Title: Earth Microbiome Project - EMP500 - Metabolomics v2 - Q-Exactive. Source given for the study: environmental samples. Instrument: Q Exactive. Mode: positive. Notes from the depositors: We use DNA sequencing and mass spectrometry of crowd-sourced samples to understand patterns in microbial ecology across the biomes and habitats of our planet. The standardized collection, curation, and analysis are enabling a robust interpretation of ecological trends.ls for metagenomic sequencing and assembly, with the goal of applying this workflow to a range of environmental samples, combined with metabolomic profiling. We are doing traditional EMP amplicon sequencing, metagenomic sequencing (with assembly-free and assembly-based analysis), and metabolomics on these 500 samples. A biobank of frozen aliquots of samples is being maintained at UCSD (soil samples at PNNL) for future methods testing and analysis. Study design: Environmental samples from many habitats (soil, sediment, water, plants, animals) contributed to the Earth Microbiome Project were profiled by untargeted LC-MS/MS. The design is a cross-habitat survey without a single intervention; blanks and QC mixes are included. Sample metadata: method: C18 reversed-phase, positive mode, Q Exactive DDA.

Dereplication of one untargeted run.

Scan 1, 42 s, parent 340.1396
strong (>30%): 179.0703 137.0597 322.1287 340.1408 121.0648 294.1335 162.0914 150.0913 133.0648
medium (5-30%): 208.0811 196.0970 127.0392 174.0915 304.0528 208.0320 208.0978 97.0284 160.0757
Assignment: The ion is C16H22NO7+. Likely class: Carboxylic acids and derivatives.
Peaks:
  m/z 97.0284 C5H5O2+
  m/z 121.0648 C8H9O+
  m/z 127.0392 C6H7O3+
  m/z 133.0648 C9H9O+
  m/z 137.0597 C8H9O2+
  m/z 150.0913 C9H12NO+ (loss of C7H10O6)
  m/z 160.0757 C10H10NO+ (loss of C6H12O6)
  m/z 162.0914 C10H12NO+ (loss of C6H10O6)
  m/z 174.0915 C11H12NO+ (loss of C5H10O6)
  m/z 179.0703 C10H11O3+ (loss of C6H11NO4)
  m/z 196.0970 C10H14NO3+ (loss of C6H8O4)
  m/z 208.0811 C7H14NO6+ (loss of C9H8O)
  m/z 294.1335 C15H20NO5+ (loss of CH2O2)
  m/z 322.1287 C16H20NO6+ (loss of H2O)
  m/z 340.1408 C16H22NO7+ precursor

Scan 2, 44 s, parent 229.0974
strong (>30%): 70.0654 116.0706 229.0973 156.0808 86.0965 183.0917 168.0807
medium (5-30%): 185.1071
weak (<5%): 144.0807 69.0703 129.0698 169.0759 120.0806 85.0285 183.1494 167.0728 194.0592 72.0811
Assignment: The ion is C13H13N2O2+.
Peaks:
  m/z 70.0654 C4H8N+ (loss of C9H5NO2)
  m/z 144.0807 C10H10N+ (loss of C3H3NO2)
  m/z 156.0808 C11H10N+ (loss of C2H3NO2)
  m/z 168.0807 C12H10N+ (loss of CH3NO2)
  m/z 183.0917 C12H11N2+ (loss of CH2O2)
  m/z 185.1071 C12H13N2+ (loss of CO2)
  m/z 229.0973 C13H13N2O2+ precursor

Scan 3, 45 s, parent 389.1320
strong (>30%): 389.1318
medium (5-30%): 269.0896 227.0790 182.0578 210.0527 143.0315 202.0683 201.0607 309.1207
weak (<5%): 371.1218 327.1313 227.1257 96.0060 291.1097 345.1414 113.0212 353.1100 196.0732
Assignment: Likely formula C17H22N2O7 ([M+Na]+, ion C17H22N2NaO7+).
Peaks:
  m/z 96.0060 C2H3NNaO2+
  m/z 113.0212 C3H6NaO3+
  m/z 143.0315 C4H8NaO4+
  m/z 182.0578 C10H9NNaO+
  m/z 196.0732 C11H11NNaO+ (loss of C6H11NO6)
  m/z 202.0683 C6H13NNaO5+ (loss of C11H9NO2)
  m/z 210.0527 C11H9NNaO2+ (loss of C6H13NO5)
  m/z 227.0790 C11H12N2NaO2+ (loss of C6H10O5)
  m/z 269.0896 C13H14N2NaO3+ (loss of C4H8O4)
  m/z 309.1207 C16H18N2NaO3+ (loss of CH4O4)
  m/z 327.1313 C16H20N2NaO4+ (loss of CH2O3)
  m/z 345.1414 C16H22N2NaO5+ (loss of CO2)
  m/z 371.1218 C17H20N2NaO6+ (loss of H2O)
  m/z 389.1318 C17H22N2NaO7+ precursor
Possible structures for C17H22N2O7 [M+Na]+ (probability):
  O=CC(NC(Cc1c[nH]c2ccccc12)C(=O)O)C(O)C(O)C(O)CO (in silico), p=0.20
  O=C(O)C(Cc1c[nH]c2ccccc12)NCC(=O)C(O)C(O)C(O)CO, p=0.07
  not listed, p=0.73

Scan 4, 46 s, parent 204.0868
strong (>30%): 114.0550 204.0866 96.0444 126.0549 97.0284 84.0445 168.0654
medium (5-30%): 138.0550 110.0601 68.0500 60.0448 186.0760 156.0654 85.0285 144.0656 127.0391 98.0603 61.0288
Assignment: The ion is C8H14NO5+. Likely class: Organooxygen compounds.
Peaks:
  m/z 60.0448 C2H6NO+ (loss of C6H8O4)
  m/z 61.0288 C2H5O2+ (loss of C6H9NO3)
  m/z 68.0500 C4H6N+ (loss of C4H8O5)
  m/z 84.0445 C4H6NO+ (loss of C4H8O4)
  m/z 85.0285 C4H5O2+ (loss of C4H9NO3)
  m/z 96.0444 C5H6NO+ (loss of C3H8O4)
  m/z 97.0284 C5H5O2+ (loss of C3H9NO3)
  m/z 98.0603 C5H8NO+ (loss of C3H6O4)
  m/z 110.0601 C6H8NO+ (loss of C2H6O4)
  m/z 114.0550 C5H8NO2+ (loss of C3H6O3)
  m/z 126.0549 C6H8NO2+ (loss of C2H6O3)
  m/z 127.0391 C6H7O3+ (loss of C2H7NO2)
  m/z 138.0550 C7H8NO2+ (loss of CH6O3)
  m/z 144.0656 C6H10NO3+ (loss of C2H4O2)
  m/z 156.0654 C7H10NO3+ (loss of CH4O2)
  m/z 168.0654 C8H10NO3+ (loss of 2 H2O)
  m/z 186.0760 C8H12NO4+ (loss of H2O)
  m/z 204.0866 C8H14NO5+ precursor

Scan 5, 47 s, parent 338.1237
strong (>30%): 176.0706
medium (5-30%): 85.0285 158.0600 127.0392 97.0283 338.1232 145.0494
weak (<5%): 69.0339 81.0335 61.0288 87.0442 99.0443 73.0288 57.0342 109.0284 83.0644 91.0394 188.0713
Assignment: The ion is C16H20NO7+. Likely class: Organooxygen compounds.
Peaks:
  m/z 69.0339 C4H5O+
  m/z 85.0285 C4H5O2+
  m/z 97.0283 C5H5O2+
  m/z 127.0392 C6H7O3+
  m/z 145.0494 C6H9O4+ (loss of C10H11NO3)
  m/z 158.0600 C10H8NO+ (loss of C6H12O6)
  m/z 176.0706 C10H10NO2+ (loss of C6H10O5)
  m/z 338.1232 C16H20NO7+ precursor

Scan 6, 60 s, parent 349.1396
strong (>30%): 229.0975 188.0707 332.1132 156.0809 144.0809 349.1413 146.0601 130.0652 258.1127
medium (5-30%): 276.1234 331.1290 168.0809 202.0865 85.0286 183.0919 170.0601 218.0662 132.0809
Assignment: The ion is C17H21N2O6+.
Peaks:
  m/z 85.0286 C4H5O2+
  m/z 130.0652 C9H8N+
  m/z 132.0809 C9H10N+
  m/z 144.0809 C10H10N+
  m/z 146.0601 C9H8NO+
  m/z 156.0809 C11H10N+ (loss of C6H11NO6)
  m/z 168.0809 C12H10N+ (loss of C5H11NO6)
  m/z 170.0601 C11H8NO+ (loss of C6H13NO5)
  m/z 183.0919 C12H11N2+ (loss of C5H10O6)
  m/z 188.0707 C11H10NO2+ (loss of C6H11NO4)
  m/z 202.0865 C12H12NO2+ (loss of C5H9NO4)
  m/z 218.0662 C8H12NO6+ (loss of C9H9N)
  m/z 229.0975 C13H13N2O2+ (loss of C4H8O4)
  m/z 258.1127 C15H16NO3+ (loss of C2H5NO3)
  m/z 276.1234 C15H18NO4+ (loss of C2H3NO2)
  m/z 331.1290 C17H19N2O5+ (loss of H2O)
  m/z 332.1132 C17H18NO6+ (loss of NH3)
  m/z 349.1413 C17H21N2O6+ precursor

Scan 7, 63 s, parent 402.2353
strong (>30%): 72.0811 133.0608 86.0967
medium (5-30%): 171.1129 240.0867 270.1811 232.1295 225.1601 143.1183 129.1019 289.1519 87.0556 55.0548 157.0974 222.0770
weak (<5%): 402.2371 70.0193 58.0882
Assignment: Likely formula C17H31N5O6 ([M+H]+, ion C17H32N5O6+). Likely class: Polypeptides.
Peaks:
  m/z 55.0548 C4H7+
  m/z 72.0811 C4H10N+
  m/z 86.0967 C5H12N+
  m/z 87.0556 C3H7N2O+
  m/z 129.1019 C6H13N2O+
  m/z 133.0608 C4H9N2O3+
  m/z 143.1183 C7H15N2O+
  m/z 157.0974 C7H13N2O2+
  m/z 171.1129 C8H15N2O2+
  m/z 225.1601 C12H21N2O2+ (loss of C5H11N3O4)
  m/z 232.1295 C9H18N3O4+ (loss of C8H14N2O2)
  m/z 240.0867 C11H14NO5+ (loss of C6H18N4O)
  m/z 270.1811 C13H24N3O3+ (loss of C4H8N2O3)
  m/z 402.2371 C17H32N5O6+ precursor
Possible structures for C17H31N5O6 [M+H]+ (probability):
  CCC(C)C(N)C(=O)NCC(=O)NC(C(=O)NC(CC(N)=O)C(=O)O)C(C)C (in silico), p=0.10
  CC(C)CC(N)C(=O)NCC(=O)NC(C(=O)NC(CC(N)=O)C(=O)O)C(C)C (in silico), p=0.06
  not listed, p=0.84

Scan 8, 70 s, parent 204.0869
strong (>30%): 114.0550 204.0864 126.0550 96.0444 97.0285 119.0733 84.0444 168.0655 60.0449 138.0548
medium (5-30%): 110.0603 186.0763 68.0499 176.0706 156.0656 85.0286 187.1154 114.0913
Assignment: The ion is C8H14NO5+.
Peaks:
  m/z 60.0449 C2H6NO+ (loss of C6H8O4)
  m/z 68.0499 C4H6N+ (loss of C4H8O5)
  m/z 84.0444 C4H6NO+ (loss of C4H8O4)
  m/z 85.0286 C4H5O2+ (loss of C4H9NO3)
  m/z 96.0444 C5H6NO+ (loss of C3H8O4)
  m/z 97.0285 C5H5O2+ (loss of C3H9NO3)
  m/z 110.0603 C6H8NO+ (loss of C2H6O4)
  m/z 114.0550 C5H8NO2+ (loss of C3H6O3)
  m/z 114.0913 C6H12NO+ (loss of C2H2O4)
  m/z 126.0550 C6H8NO2+ (loss of C2H6O3)
  m/z 138.0548 C7H8NO2+ (loss of CH6O3)
  m/z 156.0656 C7H10NO3+ (loss of CH4O2)
  m/z 168.0655 C8H10NO3+ (loss of 2 H2O)
  m/z 186.0763 C8H12NO4+ (loss of H2O)
  m/z 204.0864 C8H14NO5+ precursor

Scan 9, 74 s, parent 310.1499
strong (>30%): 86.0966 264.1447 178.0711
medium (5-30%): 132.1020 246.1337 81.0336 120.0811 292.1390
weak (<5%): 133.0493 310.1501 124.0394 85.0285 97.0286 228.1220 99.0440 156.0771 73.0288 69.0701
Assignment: Likely formula C12H23NO8 ([M+H]+, ion C12H24NO8+). Likely class: Carboxylic acids and derivatives.
Peaks:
  m/z 81.0336 C5H5O+
  m/z 86.0966 C5H12N+
  m/z 120.0811 C8H10N+ (loss of C4H14O8)
  m/z 124.0394 C6H6NO2+ (loss of C6H18O6)
  m/z 132.1020 C6H14NO2+ (loss of C6H10O6)
  m/z 133.0493 C5H9O4+ (loss of C7H15NO4)
  m/z 178.0711 C6H12NO5+ (loss of C6H12O3)
  m/z 246.1337 C11H20NO5+ (loss of CH2O2 + H2O)
  m/z 264.1447 C11H22NO6+ (loss of CH2O2)
  m/z 292.1390 C12H22NO7+ (loss of H2O)
  m/z 310.1501 C12H24NO8+ precursor
Possible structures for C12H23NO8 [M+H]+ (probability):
  CCC(C)C(NC(=O)C(O)C(O)C(O)C(O)CO)C(=O)O (in silico), p=0.16
  CC(C)CC(NC(=O)C(O)C(O)C(O)C(O)CO)C(=O)O, p=0.12
  not listed, p=0.72

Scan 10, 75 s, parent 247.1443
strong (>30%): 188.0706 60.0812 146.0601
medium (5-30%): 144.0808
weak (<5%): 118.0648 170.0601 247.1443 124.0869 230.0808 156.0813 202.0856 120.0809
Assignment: Neutral formula C14H18N2O2 ([M+H]+); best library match Hypaphorine, SMILES C[N+](C)(C)C(Cc1c[nH]c2ccccc12)C(=O)[O-]. Class: Organic acids and derivatives > Carboxylic acids and derivatives.
Peaks:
  m/z 60.0812 C3H10N+ protonated trimethylamine
  m/z 118.0648 C8H8N+ from *c1c[nH]c2ccccc12
  m/z 144.0808 C10H10N+ (loss of C4H9NO2)
  m/z 146.0601 C9H8NO+ (loss of C5H11NO)
  m/z 170.0601 C11H8NO+ (loss of C3H11NO)
  m/z 188.0706 C11H10NO2+ (loss of C3H9N)
  m/z 247.1443 C14H19N2O2+ precursor

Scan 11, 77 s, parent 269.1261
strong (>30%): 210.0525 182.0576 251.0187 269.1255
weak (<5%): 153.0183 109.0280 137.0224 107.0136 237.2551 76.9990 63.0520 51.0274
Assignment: The ion is C14H18N2NaO2+. Another ion of the same compound would help confirm this.
Peaks:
  m/z 182.0576 C10H9NNaO+ (loss of C4H9NO)
  m/z 210.0525 C11H9NNaO2+ (loss of C3H9N)
  m/z 269.1255 C14H18N2NaO2+ precursor

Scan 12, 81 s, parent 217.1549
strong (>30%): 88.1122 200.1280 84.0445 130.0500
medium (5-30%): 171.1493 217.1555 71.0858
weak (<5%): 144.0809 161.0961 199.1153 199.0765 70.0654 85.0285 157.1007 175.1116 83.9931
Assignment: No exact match. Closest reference: Theanine, CCNC(=O)CCC(N)C(=O)O ([M+H]+ 175.1077), shifted by +42.0470 (+C3H6). Likely C10H20N2O3, observed as [M+H]+. The formula is firmer than the structure.
Peaks:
  m/z 84.0445 C4H6NO+ (loss of C6H15NO2)
  m/z 85.0285 C4H5O2+ (loss of C6H16N2O)
  m/z 88.1122 C5H14N+ (loss of C5H7NO3)
  m/z 130.0500 C5H8NO3+ (loss of C5H13N)
  m/z 171.1493 C9H19N2O+ (loss of CH2O2)
  m/z 200.1280 C10H18NO3+ (loss of NH3)
  m/z 217.1555 C10H21N2O3+ precursor
